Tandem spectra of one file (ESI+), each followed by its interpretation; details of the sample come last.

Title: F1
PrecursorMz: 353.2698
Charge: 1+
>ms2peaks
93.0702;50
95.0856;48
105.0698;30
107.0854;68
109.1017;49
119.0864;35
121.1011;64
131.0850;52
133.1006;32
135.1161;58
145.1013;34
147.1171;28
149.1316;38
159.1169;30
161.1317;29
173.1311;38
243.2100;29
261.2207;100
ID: Ion C21H37O4+, likely [M+H]+ of C21H36O4; structure open. Estimated probability 0.96. Eluted at 6.5 min.
Peak assignments: 261.2207: C18H29O+; 243.2100: C18H27+; 161.1317: C12H17+; 159.1169: C12H15+; 149.1316: C11H17+; 147.1171: C11H15+; 145.1013: C11H13+; 135.1161: C10H15+; 133.1006: C10H13+; 131.0850: C10H11+; 121.1011: C9H13+; 119.0864: C9H11+; 109.1017: C8H13+; 107.0854: C8H11+; 105.0698: C8H9+; 95.0856: C7H11+; 93.0702: C7H9+

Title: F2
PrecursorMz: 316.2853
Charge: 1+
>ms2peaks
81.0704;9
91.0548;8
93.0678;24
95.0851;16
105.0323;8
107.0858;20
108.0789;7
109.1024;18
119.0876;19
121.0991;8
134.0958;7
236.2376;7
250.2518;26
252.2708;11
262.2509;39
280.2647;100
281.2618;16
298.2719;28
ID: The ion is C18H38NO3+. Estimated probability 0.97. Eluted at 5.5 min.
Peak assignments: 280.2647: C18H34NO+; 250.2518: C17H32N+; 236.2376: C16H30N+; 134.0958: C9H12N+; 107.0858: C8H11+; 95.0851: C7H11+; 91.0548: C7H7+; 81.0704: C6H9+

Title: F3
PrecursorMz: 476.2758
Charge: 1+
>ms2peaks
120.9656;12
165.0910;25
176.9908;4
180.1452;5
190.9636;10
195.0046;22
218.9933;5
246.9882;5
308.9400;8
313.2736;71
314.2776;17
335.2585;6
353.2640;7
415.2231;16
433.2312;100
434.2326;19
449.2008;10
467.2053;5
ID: Level 3: C21H44NO7P | [M+Na]+ | LPE 16:0 or isomer. Branching and the place of the chain on the backbone are not determined. Class: lysophosphatidylethanolamine. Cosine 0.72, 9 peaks. Eluted at 7.0 min.
Peak assignments: 433.2312: C19H39NaO7P+; 415.2231: C19H37NaO6P+; 313.2736: C19H37O3+

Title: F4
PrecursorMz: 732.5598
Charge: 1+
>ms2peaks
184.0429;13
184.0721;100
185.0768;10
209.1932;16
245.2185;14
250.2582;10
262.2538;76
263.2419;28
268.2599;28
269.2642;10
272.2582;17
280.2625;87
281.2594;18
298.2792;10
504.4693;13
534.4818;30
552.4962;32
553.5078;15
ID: Level 3: PC 32:1 | C40H78NO8P | [M+H]+. Eluted at 12.1 min.
Peak assignments: 552.4962: C34H66NO4+; 280.2625: C18H34NO+; 272.2582: C16H34NO2+; 262.2538: C18H32N+; 184.0721: C9H12O4+•

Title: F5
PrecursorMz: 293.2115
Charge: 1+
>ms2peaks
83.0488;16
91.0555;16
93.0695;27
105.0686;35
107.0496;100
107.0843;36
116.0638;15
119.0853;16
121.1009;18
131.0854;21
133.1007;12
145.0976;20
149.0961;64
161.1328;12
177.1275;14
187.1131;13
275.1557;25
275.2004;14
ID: The ion is C18H29O3+. Estimated probability 0.99. Eluted at 6.9 min.
Peak assignments: 275.2004: C18H27O2+; 177.1275: C12H17O+; 161.1328: C12H17+; 149.0961: C10H13O+; 133.1007: C10H13+; 131.0854: C10H11+; 121.1009: C9H13+; 119.0853: C9H11+; 107.0496: C7H7O+; 93.0695: C7H9+; 83.0488: C5H7O+

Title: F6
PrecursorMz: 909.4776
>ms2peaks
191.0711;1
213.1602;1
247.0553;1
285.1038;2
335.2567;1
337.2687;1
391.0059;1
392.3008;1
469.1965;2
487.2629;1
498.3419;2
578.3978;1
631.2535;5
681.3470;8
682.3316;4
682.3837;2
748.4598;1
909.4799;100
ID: Unknown. Eluted at 7.1 min.

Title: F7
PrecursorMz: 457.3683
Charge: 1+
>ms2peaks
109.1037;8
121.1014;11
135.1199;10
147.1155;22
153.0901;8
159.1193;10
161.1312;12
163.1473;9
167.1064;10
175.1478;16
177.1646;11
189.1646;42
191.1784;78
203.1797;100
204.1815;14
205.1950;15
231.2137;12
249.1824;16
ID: The ion is C30H49O3+. This ion alone may not settle the call. Estimated probability 0.96. Eluted at 9.9 min.
Peak assignments: 205.1950: C15H25+; 203.1797: C15H23+; 189.1646: C14H21+; 177.1646: C13H21+; 175.1478: C13H19+; 167.1064: C10H15O2+; 163.1473: C12H19+; 153.0901: C9H13O2+; 121.1014: C9H13+

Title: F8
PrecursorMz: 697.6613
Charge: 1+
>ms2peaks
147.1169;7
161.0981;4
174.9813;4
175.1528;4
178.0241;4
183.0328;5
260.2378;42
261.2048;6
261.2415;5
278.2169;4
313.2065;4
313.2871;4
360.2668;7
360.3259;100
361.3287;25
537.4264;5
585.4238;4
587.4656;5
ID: The ion is C44H86N2NaO2+. This ion alone may not settle the call. Estimated probability 0.95. Eluted at 13.7 min.
Peak assignments: 360.3259: C24H42NO+; 260.2378: C18H30N+; 147.1169: C11H15+

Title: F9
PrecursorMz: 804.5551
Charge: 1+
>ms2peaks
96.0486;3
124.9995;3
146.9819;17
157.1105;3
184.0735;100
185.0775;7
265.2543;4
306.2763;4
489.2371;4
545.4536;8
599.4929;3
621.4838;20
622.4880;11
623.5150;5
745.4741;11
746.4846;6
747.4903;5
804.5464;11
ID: Lipid PC 38:7 (C46H78NO8P, [M+H]+); chains and positions are not fixed. Estimated probability 0.91. Eluted at 14.6 min.
Peak assignments: 804.5464: precursor; 623.5150: C38H72O4P+; 621.4838: C34H70O7P+; 184.0735: C5H15NO4P+

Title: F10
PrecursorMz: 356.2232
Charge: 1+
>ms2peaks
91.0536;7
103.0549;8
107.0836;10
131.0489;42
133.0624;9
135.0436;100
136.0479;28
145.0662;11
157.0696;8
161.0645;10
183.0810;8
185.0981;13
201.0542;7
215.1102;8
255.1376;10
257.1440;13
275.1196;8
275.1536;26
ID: The ion is C22H30NO3+. Estimated probability 0.99. Eluted at 8.0 min.
Peak assignments: 255.1376: C17H19O2+; 201.0542: C12H9O3+; 183.0810: C13H11O+; 135.0436: C8H7O2+; 131.0489: C9H7O+; 103.0549: C8H7+; 91.0536: C7H7+

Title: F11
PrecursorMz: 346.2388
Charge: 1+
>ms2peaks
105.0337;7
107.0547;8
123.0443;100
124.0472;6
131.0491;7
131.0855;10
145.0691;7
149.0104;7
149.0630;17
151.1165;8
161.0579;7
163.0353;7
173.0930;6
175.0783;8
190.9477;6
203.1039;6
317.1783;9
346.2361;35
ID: The ion is C21H32NO3+. Estimated probability 0.95. Eluted at 5.8 min.
Peak assignments: 346.2361: precursor; 131.0855: C10H11+; 131.0491: C9H7O+; 123.0443: C7H7O2+; 105.0337: C7H5O+

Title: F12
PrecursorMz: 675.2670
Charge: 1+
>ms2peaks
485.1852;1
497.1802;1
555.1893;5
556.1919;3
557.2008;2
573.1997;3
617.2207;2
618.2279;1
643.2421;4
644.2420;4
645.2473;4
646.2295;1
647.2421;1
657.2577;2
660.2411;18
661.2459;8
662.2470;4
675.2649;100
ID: C40H32FN8O2+ fits the precursor and fragments; [M+H]+ of C40H31FN8O2. Structure not assigned. Eluted at 5.1 min.
Peak assignments: 675.2649: precursor; 660.2411: C39H29FN8O2+•; 644.2420: C39H29FN8O+•; 617.2207: C37H26FN8O+; 556.1919: C37H23FN5+

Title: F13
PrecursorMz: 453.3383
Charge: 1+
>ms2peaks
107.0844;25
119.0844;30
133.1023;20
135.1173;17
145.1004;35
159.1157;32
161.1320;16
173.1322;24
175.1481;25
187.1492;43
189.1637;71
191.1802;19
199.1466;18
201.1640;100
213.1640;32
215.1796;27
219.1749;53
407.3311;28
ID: The ion is C30H45O3+. Class: Prenol lipids. Estimated probability 1.00. Eluted at 5.3 min.
Peak assignments: 407.3311: C29H43O+; 219.1749: C15H23O+; 215.1796: C16H23+; 213.1640: C16H21+; 201.1640: C15H21+; 191.1802: C14H23+; 189.1637: C14H21+; 175.1481: C13H19+; 173.1322: C13H17+; 161.1320: C12H17+; 145.1004: C11H13+; 135.1173: C10H15+

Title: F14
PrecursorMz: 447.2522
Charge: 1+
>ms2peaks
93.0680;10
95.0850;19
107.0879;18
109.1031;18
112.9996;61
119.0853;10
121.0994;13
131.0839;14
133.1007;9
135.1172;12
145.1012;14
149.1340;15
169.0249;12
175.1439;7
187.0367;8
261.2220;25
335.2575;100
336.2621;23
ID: Ion C22H40O7P+, likely [M+H]+ of C22H39O7P; structure open. Class: Glycerophospholipids. Estimated probability 0.96. Eluted at 6.6 min.
Peak assignments: 335.2575: C21H35O3+; 261.2220: C18H29O+; 187.0367: C4H12O6P+; 145.1012: C11H13+; 135.1172: C10H15+; 133.1007: C10H13+; 119.0853: C9H11+; 112.9996: CH6O4P+; 95.0850: C7H11+
Candidates for C22H39O7P [M+H]+, with the chance of each: CCC=CCC=CCC=CCCCCCCCC(=O)OCC(O)COP(=O)(O)OC (in silico): 0.11; CCC=CCC=CCC=CCCCCCCCC(=O)OC(CO)COP(=O)(O)OC (in silico): 0.04; something else: 0.85

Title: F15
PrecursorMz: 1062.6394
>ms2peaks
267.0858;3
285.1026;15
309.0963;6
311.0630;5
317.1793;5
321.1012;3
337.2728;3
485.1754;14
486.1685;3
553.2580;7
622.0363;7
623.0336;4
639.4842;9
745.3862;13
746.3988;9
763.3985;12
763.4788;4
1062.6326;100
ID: Unknown. Eluted at 8.5 min.

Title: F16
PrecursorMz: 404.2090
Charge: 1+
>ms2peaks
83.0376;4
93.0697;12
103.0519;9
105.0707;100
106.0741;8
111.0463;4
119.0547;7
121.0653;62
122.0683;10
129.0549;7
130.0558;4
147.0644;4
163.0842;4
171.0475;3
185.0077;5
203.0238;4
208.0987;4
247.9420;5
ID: Ion C22H30NO6+, likely [M+NH4]+ of C22H26O6; structure open. Estimated probability 0.94. Eluted at 4.9 min.
Peak assignments: 185.0077: C7H5O6+; 147.0644: C6H11O4+; 129.0549: C6H9O3+; 121.0653: C8H9O+; 105.0707: C8H9+; 93.0697: C7H9+
Candidates for C22H26O6 [M+NH4]+, with the chance of each: Cc1ccc(C2OC3COC(c4ccc(C)cc4)OC3C(C(O)CO)O2)cc1: 0.26; Cc1ccc(C2OCC(C(O)C(O)C3COC(c4ccc(C)cc4)O3)O2)cc1: 0.08; Cc1ccccc1C1OC2COC(c3ccccc3C)OC2C(C(O)CO)O1: 0.05; Cc1ccc(C2OCC(C3OC(c4ccc(C)cc4)OC3C(O)CO)O2)cc1: 0.05; something else: 0.56

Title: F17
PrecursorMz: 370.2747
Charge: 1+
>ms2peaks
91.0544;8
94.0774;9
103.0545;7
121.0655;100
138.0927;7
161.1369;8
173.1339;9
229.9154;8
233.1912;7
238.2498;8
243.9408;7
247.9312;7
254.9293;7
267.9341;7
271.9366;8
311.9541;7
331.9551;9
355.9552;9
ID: The ion is C24H36NO2+. Estimated probability 0.97. Eluted at 7.9 min.
Peak assignments: 121.0655: C8H9O+; 103.0545: C8H7+; 91.0544: C7H7+

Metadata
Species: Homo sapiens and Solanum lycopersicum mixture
Acquired on: maXis
Preparation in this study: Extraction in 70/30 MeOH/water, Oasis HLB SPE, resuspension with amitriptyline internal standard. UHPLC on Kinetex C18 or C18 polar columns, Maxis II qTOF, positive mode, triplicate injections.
Sample: material: mixture of human serum (NIST SRM 1950), human fecal extracts and tomato seedling extract; extract: 70/30 methanol/water, SPE Oasis HLB; serum percent: 0
Title: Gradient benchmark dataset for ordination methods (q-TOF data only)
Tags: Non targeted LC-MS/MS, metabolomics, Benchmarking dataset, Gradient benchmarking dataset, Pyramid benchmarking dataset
